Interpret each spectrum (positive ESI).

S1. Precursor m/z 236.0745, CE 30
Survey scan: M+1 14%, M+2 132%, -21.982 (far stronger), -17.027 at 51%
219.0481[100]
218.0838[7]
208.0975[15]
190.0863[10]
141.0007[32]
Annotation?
Composition C12H14NO2S+; not identified further. RT 240 s.
Peaks: 141.0007: C6H5O2S+ (C6H9N lost); 190.0863: C11H12NO2+ (CH2S lost); 219.0481: C12H11O2S+ (NH3 lost)

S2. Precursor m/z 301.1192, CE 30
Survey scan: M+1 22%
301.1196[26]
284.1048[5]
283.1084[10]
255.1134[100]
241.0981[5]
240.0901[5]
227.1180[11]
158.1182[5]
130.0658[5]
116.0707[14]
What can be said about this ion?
Ion C16H17N2O4+, likely [M+H]+ of C16H16N2O4; structure open. RT 242 s.
Peaks: 116.0707: C5H10NO2+ (C11H7NO2 lost); 130.0658: C9H8N+ (C7H9NO4 lost); 227.1180: C14H15N2O+ (C2H2O3 lost); 241.0981: C14H13N2O2+ (C2H4O2 lost); 255.1134: C15H15N2O2+ (CH2O2 lost); 283.1084: C16H15N2O3+ (H2O lost); 301.1196: C16H17N2O4+ (precursor)
Ranked candidates for C16H16N2O4 [M+H]+: 5% C=CC1=C(C)C(=CC2=C(C)C(=CCC(=O)O)C(=O)N2)NC1=O (in silico); 5% C=CC1=C(C)C(=O)NC1=CC1=C(C)C(=CCC(=O)O)C(=O)N1 (in silico); 90% something else

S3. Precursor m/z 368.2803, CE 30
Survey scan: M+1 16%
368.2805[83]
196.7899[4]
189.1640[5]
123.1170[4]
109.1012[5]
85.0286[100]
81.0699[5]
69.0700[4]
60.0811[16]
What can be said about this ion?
Lipid: CAR 14:2 (C21H37NO4, [M+H]+). The chain is known only by its carbons and double bonds. RT 241 s.
Peaks: 60.0811: C3H10N+; 69.0700: C5H9+; 81.0699: C6H9+; 85.0286: C4H5O2+; 109.1012: C8H13+; 123.1170: C9H15+; 189.1640: C14H21+ (C7H17NO4 lost); 368.2805: C21H38NO4+ (precursor)

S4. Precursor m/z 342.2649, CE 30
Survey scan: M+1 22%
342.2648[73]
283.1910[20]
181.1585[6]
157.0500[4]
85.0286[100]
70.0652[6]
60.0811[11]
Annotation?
CAR 12:1, C19H35NO4, [M+H]+; acylcarnitine by its class-specific fragments. RT 243 s.
Peaks: 60.0811: C3H10N+; 70.0652: C4H8N+; 85.0286: C4H5O2+; 157.0500: C7H9O4+ (C12H27N lost); 181.1585: C12H21O+ (C7H15NO3 lost); 283.1910: C16H27O4+ (C3H9N lost); 342.2648: C19H36NO4+ (precursor)

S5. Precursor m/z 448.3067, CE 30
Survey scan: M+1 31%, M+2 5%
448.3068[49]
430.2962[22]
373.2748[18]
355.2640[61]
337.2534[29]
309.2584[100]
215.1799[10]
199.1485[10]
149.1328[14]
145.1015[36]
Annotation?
Composition C26H42NO5+; not identified further. Class: Steroids and steroid derivatives. RT 243 s.
Peaks: 145.1015: C11H13+; 149.1328: C11H17+; 199.1485: C15H19+; 215.1799: C16H23+; 309.2584: C23H33+ (C3H9NO5 lost); 337.2534: C24H33O+ (C2H9NO4 lost); 355.2640: C24H35O2+ (C2H7NO3 lost); 373.2748: C24H37O3+ (C2H5NO2 lost); 430.2962: C26H40NO4+ (H2O lost); 448.3068: C26H42NO5+ (precursor)

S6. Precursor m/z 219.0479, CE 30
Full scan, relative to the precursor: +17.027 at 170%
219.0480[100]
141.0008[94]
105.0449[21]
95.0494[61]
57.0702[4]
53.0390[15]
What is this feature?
Ion C12H11O2S+, likely [M+H]+ of C12H10O2S; structure open. Class: Benzene and substituted derivatives. RT 241 s.
Peaks: 53.0390: C4H5+ (C8H6O2S lost); 95.0494: C6H7O+ (C6H4OS lost); 141.0008: C6H5O2S+ (C6H6 lost); 219.0480: C12H11O2S+ (precursor)
Ranked candidates for C12H10O2S [M+H]+: 45% Diphenylsulfone, O=S(=O)(c1ccccc1)c1ccccc1; 55% something else

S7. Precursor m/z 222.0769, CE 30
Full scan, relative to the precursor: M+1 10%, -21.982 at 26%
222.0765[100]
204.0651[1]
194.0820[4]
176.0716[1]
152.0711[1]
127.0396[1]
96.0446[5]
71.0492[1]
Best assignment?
Ion formula probably C11H12NO4+. RT 241 s.
Peaks: 71.0492: C4H7O+ (C7H5NO3 lost); 96.0446: C5H6NO+ (C6H6O3 lost); 127.0396: C6H7O3+ (C5H5NO lost); 152.0711: C8H10NO2+ (C3H2O2 lost); 176.0716: C10H10NO2+ (CH2O2 lost); 194.0820: C10H12NO3+ (CO lost); 204.0651: C11H10NO3+ (H2O lost); 222.0765: C11H12NO4+ (precursor)

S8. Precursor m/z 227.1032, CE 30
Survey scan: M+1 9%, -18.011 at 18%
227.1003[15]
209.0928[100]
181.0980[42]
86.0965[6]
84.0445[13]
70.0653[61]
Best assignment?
Ion C10H15N2O4+, likely [M+H]+ of C10H14N2O4; structure open. Class: Carboxylic acids and derivatives. RT 244 s.
Peaks: 70.0653: C4H8N+ (C6H7NO4 lost); 84.0445: C4H6NO+ (C6H9NO3 lost); 86.0965: C5H12N+ (C5H3NO4 lost); 181.0980: C9H13N2O2+ (CH2O2 lost); 209.0928: C10H13N2O3+ (H2O lost)
Ranked candidates for C10H14N2O4 [M+H]+: 57% Cyclo(Pro-Glu), O=C(O)CCC1NC(=O)C2CCCN2C1=O; 4% PyroGlu-Pro, O=C1CCC(C(=O)N2CCCC2C(=O)O)N1; 3% O=C(O)C1CCC(=O)N1C(=O)C1CCCN1; 36% something else

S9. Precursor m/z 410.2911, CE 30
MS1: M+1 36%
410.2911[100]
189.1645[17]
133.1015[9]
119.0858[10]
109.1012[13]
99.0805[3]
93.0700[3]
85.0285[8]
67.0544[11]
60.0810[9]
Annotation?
Level 3: CAR 16:3;O | C23H39NO5 | [M+H]+. RT 244 s.
Peaks: 60.0810: C3H10N+; 67.0544: C5H7+; 85.0285: C4H5O2+; 93.0700: C7H9+; 99.0805: C6H11O+; 109.1012: C8H13+; 119.0858: C9H11+; 133.1015: C10H13+; 189.1645: C14H21+; 410.2911: C23H40NO5+ (precursor)

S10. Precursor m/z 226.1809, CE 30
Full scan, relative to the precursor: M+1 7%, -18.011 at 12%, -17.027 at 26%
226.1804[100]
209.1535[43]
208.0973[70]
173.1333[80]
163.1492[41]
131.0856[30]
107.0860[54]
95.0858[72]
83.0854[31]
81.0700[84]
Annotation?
Composition C13H24NO2+; not identified further. RT 243 s.
Peaks: 81.0700: C6H9+ (C7H15NO2 lost); 83.0854: C6H11+ (C7H13NO2 lost); 95.0858: C7H11+ (C6H13NO2 lost); 107.0860: C8H11+ (C5H13NO2 lost); 131.0856: C10H11+ (C3H13NO2 lost); 163.1492: C12H19+ (CH5NO2 lost); 173.1333: C13H17+ (2 H2O + NH3 lost); 209.1535: C13H21O2+ (NH3 lost); 226.1804: C13H24NO2+ (precursor)

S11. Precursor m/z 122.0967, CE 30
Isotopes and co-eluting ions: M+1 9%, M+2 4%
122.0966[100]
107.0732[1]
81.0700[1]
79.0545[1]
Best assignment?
Composition C8H12N+; not identified further. RT 243 s.
Peaks: 79.0545: C6H7+ (C2H5N lost); 81.0700: C6H9+ (C2H3N lost); 107.0732: C7H9N+•; 122.0966: C8H12N+ (precursor)

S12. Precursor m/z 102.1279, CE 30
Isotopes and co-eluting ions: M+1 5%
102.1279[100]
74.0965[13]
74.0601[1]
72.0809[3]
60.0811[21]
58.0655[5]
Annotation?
Composition C6H16N+; not identified further. RT 242 s.
Peaks: 58.0655: C3H8N+ (C3H8 lost); 60.0811: C3H10N+ (C3H6 lost); 72.0809: C4H10N+ (C2H6 lost); 74.0965: C4H12N+ (C2H4 lost); 102.1279: C6H16N+ (precursor)

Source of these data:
Species: Homo sapiens
Acquired on: Thermo Q Exactive Plus Orbitrap
Study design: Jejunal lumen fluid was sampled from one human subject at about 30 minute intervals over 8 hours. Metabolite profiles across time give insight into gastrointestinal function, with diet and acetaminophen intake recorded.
This injection: material: jejunum lumen supernatant; method: HILIC, positive mode; time: time point 13; factor: Time point 13
Title: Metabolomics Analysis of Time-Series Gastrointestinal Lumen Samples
